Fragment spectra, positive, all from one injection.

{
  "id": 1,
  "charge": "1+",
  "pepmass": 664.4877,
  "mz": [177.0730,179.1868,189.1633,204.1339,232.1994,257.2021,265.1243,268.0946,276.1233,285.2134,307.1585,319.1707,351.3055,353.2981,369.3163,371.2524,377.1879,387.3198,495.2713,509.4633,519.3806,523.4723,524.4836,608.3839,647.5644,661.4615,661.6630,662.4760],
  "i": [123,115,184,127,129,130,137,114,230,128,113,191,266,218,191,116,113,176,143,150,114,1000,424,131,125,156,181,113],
  "label": ["","","C14H21+","","","","","C9H19NO6P+","C15H18NO4+","","","","C26H39+","","","","","","","","C28H56O6P+","C33H63O4+","","","","","",""]
}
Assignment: PE 30:0, C35H70NO8P, [M+H]+; phosphatidylethanolamine by its class-specific fragments. Observed at 10.7 min.

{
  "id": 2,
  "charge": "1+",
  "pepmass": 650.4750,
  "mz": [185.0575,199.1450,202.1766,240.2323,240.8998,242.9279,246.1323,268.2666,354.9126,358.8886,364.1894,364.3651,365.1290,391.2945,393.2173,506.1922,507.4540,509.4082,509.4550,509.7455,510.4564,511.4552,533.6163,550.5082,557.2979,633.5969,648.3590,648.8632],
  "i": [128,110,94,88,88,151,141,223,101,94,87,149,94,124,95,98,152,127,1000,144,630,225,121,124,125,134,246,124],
  "label": ["C5H14O5P+","","","C15H30NO+","","","C11H20NO5+","","","","C16H31NO6P+","","","","","","C29H64O4P+","C30H55NO5+•","C32H61O4+","","","","","","","","",""]
}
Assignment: PE 29:0, C34H68NO8P, [M+H]+; phosphatidylethanolamine by its class-specific fragments. Observed at 12.1 min.

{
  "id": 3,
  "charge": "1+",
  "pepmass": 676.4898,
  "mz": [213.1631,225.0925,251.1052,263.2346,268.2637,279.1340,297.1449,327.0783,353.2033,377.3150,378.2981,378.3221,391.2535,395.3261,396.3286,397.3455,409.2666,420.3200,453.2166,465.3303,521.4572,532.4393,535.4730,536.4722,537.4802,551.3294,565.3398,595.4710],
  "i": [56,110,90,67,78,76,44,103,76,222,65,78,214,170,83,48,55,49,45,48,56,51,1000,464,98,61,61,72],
  "label": ["C16H21+","","C10H20O5P+","","C17H34NO+","C12H24O5P+","C12H26O6P+","","","","","C20H44NO5+","","","","","","","","","C33H61O4+","","C34H63O4+","","","","","C32H68O7P+ (C4H3NO lost)"]
}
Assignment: [M+H]+ of PE 31:1, C36H70NO8P (rule-based lipid annotation). Observed at 10.0 min.

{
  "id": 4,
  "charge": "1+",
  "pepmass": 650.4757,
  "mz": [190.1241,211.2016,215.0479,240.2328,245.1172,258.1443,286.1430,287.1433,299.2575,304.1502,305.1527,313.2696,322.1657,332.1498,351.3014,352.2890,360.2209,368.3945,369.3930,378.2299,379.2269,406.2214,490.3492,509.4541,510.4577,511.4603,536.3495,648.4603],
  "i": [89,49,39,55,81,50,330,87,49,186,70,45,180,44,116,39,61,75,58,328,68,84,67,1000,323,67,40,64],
  "label": ["","","","C15H30NO+","C15H17O3+","","C17H20NO3+","","C18H35O3+","","","","C17H24NO5+","","C19H44O3P+","","","","","","","","","C32H61O4+","","","",""]
}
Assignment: Fragments are those of a phosphatidylethanolamine. Mass fits PE 29:0, C34H68NO8P, as [M+H]+. Observed at 10.2 min.

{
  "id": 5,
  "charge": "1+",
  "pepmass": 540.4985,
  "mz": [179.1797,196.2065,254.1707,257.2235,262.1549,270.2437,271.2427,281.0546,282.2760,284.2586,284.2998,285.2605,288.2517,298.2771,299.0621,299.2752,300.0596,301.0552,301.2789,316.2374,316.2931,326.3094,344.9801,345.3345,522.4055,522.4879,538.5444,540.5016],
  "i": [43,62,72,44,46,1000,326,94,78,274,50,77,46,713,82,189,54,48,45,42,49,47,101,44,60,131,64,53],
  "label": ["C13H23+","C13H26N+","","","","C16H32NO2+","C20H31+","","","C17H34NO2+","","","C16H34NO3+","","","","","","","","","","","C21H45O3+","","C33H64NO3+ (H2O lost)","","precursor"]
}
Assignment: Composition C33H66NO4+; not identified further. Observed at 10.6 min.

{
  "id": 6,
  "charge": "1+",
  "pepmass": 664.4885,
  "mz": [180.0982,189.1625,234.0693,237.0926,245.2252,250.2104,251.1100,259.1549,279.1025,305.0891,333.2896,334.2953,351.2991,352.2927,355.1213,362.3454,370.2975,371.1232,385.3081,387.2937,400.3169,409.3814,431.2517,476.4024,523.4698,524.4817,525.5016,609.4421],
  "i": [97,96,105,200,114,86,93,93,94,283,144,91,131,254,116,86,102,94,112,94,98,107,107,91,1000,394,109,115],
  "label": ["","","","","C18H29+","","","C13H23O5+","","","","C18H40NO4+","","","","","","","","","","","","","C33H63O4+","","",""]
}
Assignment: Lipid: PE 30:0 (C35H70NO8P, [M+H]+). Observed at 10.9 min.

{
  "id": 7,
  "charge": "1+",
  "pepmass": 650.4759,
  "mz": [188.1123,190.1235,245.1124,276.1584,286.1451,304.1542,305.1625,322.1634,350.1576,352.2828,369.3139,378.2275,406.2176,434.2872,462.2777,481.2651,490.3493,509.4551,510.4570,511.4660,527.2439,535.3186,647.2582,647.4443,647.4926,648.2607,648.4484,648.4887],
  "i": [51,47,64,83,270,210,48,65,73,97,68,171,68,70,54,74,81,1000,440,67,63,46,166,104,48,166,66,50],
  "label": ["","","","C16H22NO3+","","C17H22NO4+","","C17H24NO5+","","C21H38NO3+","","","","","","","","C32H61O4+","","","","","","","","","",""]
}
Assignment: Lipid: PE 29:0 (C34H68NO8P, [M+H]+). Observed at 10.2 min.

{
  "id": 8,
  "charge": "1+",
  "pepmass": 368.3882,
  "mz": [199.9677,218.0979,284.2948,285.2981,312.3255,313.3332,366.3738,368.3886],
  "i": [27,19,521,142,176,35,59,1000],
  "label": ["","","C18H38NO+ (C6H12 lost)","","C20H42NO+ (C4H8 lost)","","","precursor"]
}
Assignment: C24H50NO+; most likely C24H49NO as [M+H]+. No structure assigned. Observed at 10.3 min.
Possible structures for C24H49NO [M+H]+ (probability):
  N-hexyloctadecanamide, CCCCCCCCCCCCCCCCCC(=O)NCCCCCC: 0.20
  none of these: 0.80

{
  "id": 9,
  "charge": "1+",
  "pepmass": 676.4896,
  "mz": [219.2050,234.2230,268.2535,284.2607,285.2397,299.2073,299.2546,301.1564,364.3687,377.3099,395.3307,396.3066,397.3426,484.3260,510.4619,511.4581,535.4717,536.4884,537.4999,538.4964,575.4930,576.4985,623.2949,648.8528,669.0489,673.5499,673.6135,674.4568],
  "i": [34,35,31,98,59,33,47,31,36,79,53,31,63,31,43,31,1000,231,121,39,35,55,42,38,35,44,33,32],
  "label": ["","","","","","","","","","","","","","","","","C34H63O4+","","","","","C36H66NO4+ (H5O4P lost)","","","","","",""]
}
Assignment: Lipid: PE 31:1 (C36H70NO8P, [M+H]+). Observed at 12.1 min.

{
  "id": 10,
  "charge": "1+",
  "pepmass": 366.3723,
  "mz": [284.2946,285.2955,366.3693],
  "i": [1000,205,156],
  "label": ["C18H38NO+ (C6H10 lost)","","precursor"]
}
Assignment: C24H48NO+; most likely C24H47NO as [M+H]+. No structure assigned. Observed at 10.4 min.
Possible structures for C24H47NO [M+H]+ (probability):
  N-cyclohexyloctadecanamide, CCCCCCCCCCCCCCCCCC(=O)NC1CCCCC1: 0.47
  none of these: 0.53

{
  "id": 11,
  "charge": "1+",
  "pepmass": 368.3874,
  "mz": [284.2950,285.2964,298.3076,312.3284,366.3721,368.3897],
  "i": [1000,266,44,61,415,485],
  "label": ["C18H38NO+ (C6H12 lost)","","","","","precursor"]
}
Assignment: C24H50NO+; most likely C24H49NO as [M+H]+. No structure assigned. Observed at 10.1 min.
Possible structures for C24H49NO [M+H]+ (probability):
  N-hexyloctadecanamide, CCCCCCCCCCCCCCCCCC(=O)NCCCCCC: 0.20
  none of these: 0.80

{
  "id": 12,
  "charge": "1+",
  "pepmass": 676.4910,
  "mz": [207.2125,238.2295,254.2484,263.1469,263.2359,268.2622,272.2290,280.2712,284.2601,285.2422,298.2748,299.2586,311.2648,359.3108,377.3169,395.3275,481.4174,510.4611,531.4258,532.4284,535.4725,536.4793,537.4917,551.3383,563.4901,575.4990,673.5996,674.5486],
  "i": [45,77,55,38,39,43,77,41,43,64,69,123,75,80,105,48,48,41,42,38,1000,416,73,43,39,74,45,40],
  "label": ["","","C16H32NO+","","","C17H34NO+","","","","C17H33O3+","C18H36NO2+","C18H35O3+","","","C21H46O3P+","C21H48O4P+","","","","","C34H63O4+","C30H67NO4P+","","","","","",""]
}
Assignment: Lipid: PE 31:1 (C36H70NO8P, [M+H]+). Observed at 12.1 min.

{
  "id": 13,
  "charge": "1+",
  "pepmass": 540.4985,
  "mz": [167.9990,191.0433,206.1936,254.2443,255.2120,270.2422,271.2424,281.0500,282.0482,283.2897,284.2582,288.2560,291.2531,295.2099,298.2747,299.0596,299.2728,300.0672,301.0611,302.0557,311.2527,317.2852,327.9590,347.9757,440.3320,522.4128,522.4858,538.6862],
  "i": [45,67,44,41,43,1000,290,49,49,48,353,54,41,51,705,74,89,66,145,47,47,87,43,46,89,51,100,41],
  "label": ["","","","","","C16H32NO2+","C20H31+","","","","C17H34NO2+","","C16H35O4+","","C18H36NO2+","","","","","","","","","","","","C33H64NO3+ (H2O lost)",""]
}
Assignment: Composition C33H66NO4+; not identified further. Observed at 10.6 min.

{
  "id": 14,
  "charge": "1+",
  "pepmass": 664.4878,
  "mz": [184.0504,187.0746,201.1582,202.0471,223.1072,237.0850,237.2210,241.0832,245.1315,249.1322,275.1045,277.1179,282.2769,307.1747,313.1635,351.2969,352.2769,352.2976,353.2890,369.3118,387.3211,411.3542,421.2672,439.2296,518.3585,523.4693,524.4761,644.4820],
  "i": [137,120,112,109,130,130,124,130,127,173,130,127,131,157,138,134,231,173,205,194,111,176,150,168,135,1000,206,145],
  "label": ["","C12H11O2+","","C4H13NO6P+","","","C16H29O+","C8H18O6P+","C19H17+","","C12H20O5P+","","","","","","","C18H43NO3P+","","","","","","","C27H53NO6P+","C33H63O4+","",""]
}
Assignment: Level 3: PE 30:0 | C35H70NO8P | [M+H]+. Observed at 11.0 min.

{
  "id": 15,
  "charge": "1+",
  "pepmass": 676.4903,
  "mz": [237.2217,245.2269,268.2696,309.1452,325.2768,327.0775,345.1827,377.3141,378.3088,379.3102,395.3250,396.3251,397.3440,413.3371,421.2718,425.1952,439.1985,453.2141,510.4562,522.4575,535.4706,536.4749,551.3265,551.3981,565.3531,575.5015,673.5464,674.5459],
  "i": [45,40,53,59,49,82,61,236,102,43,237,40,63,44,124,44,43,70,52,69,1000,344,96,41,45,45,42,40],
  "label": ["C16H29O+","","","C13H26O6P+","","","C17H30O5P+","","","","","","","","C21H42O6P+","","","","","","C34H63O4+","","","","","","",""]
}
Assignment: phosphatidylethanolamine; PE 31:1; C36H70NO8P; [M+H]+. Observed at 9.9 min.

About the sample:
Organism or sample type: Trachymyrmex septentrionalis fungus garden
Instrument: maXis
This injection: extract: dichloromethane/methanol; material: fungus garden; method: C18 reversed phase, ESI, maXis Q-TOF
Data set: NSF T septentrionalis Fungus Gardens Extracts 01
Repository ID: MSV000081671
